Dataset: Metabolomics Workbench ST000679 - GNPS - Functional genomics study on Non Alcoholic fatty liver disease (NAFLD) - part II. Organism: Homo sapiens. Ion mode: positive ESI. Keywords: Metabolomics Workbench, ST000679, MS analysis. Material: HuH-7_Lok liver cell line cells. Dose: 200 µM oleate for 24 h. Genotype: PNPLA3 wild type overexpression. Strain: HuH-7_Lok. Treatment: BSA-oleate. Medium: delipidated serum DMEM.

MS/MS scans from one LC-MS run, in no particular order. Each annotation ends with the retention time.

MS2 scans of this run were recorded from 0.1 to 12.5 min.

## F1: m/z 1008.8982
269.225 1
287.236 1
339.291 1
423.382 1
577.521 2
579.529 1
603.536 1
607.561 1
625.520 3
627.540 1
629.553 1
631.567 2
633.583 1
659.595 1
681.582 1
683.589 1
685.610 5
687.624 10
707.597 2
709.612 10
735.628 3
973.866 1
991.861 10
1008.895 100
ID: Composition C65H118NO6+; not identified further. (p = 0.96). tR 11.0 min.
Peaks:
- 287.236 C20H31O+
- 423.382 C27H51O3+
- 603.536 C39H71O4+
- 625.520 C41H69O4+
- 629.553 C41H73O4+
- 631.567 C41H75O4+
- 633.583 C41H77O4+
- 659.595 C43H79O4+
- 681.582 C45H77O4+
- 685.610 C45H81O4+
- 707.597 C47H79O4+
- 709.612 C47H81O4+
- 735.628 C49H83O4+
- 1008.895 C65H118NO6+ (precursor)

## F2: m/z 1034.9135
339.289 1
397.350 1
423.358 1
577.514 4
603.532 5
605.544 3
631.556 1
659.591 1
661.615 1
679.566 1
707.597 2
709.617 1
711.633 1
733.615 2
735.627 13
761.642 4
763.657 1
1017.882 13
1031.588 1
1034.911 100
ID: Tentative composition C67H120NO6+. tR 11.0 min.
Peaks:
- 339.289 C21H39O3+
- 603.532 C39H71O4+
- 707.597 C47H79O4+
- 709.617 C47H81O4+
- 711.633 C47H83O4+
- 733.615 C49H81O4+
- 735.627 C49H83O4+
- 761.642 C51H85O4+
- 763.657 C51H87O4+
- 1017.882 C67H117O6+ (NH3 lost)
- 1034.911 C67H120NO6+ (precursor)

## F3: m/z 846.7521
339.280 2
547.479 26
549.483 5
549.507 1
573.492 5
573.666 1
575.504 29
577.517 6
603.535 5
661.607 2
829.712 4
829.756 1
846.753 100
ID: Composition C53H100NO6+; not identified further. (p = 0.99). tR 11.8 min.
Peaks:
- 575.504 C37H67O4+
- 577.517 C37H69O4+
- 603.535 C39H71O4+
- 846.753 C53H100NO6+ (precursor)

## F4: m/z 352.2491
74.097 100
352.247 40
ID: Composition C20H34NO4+; not identified further. (p = 0.95). tR 11.1 min.
Peaks:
- 74.097 C4H12N+
- 352.247 C20H34NO4+ (precursor)

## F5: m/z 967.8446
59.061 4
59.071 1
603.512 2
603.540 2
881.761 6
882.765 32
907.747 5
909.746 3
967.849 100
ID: Composition C61H111N2O6+; not identified further. This ion alone may not settle the call. (p = 0.92). tR 10.5 min.
Peaks:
- 603.512 C37H67N2O4+
- 881.761 C57H101O6+ (C4H10N2 lost)
- 967.849 C61H111N2O6+ (precursor)

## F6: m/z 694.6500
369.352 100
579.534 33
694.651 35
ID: CE 20:2, C47H80O2, [M+NH4]+; cholesteryl ester by its class-specific fragments. Double-bond position and branching are not determined. tR 11.0 min.
Peaks:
- 369.352 C27H45+
- 694.651 C47H84NO2+ (precursor)

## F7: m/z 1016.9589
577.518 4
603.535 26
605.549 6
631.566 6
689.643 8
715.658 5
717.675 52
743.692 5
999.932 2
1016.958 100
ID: [M+NH4]+ of TG 62:2, C65H122O6 (rule-based lipid annotation). Only the total of carbons and double bonds is known. tR 11.8 min.
Peaks:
- 577.518 C37H69O4+
- 603.535 C39H71O4+
- 605.549 C39H73O4+
- 631.566 C41H75O4+
- 689.643 C45H85O4+
- 715.658 C47H87O4+
- 717.675 C47H89O4+
- 743.692 C49H91O4+
- 999.932 C65H123O6+ (NH3 lost)
- 1016.958 C65H126NO6+ (precursor)

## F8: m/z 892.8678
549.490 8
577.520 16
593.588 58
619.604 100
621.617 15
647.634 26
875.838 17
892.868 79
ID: Tentative: TG O-54:1 (C57H110O5, [M+NH4]+). tR 11.5 min.
Peaks:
- 593.588 C39H77O3+
- 619.604 C41H79O3+
- 621.617 C41H81O3+
- 647.634 C43H83O3+
- 892.868 C57H114NO5+ (precursor)

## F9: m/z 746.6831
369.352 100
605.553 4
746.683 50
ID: cholesteryl ester; CE 24:4; C51H84O2; [M+NH4]+. tR 11.2 min.
Peaks:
- 369.352 C27H45+
- 746.683 C51H88NO2+ (precursor)
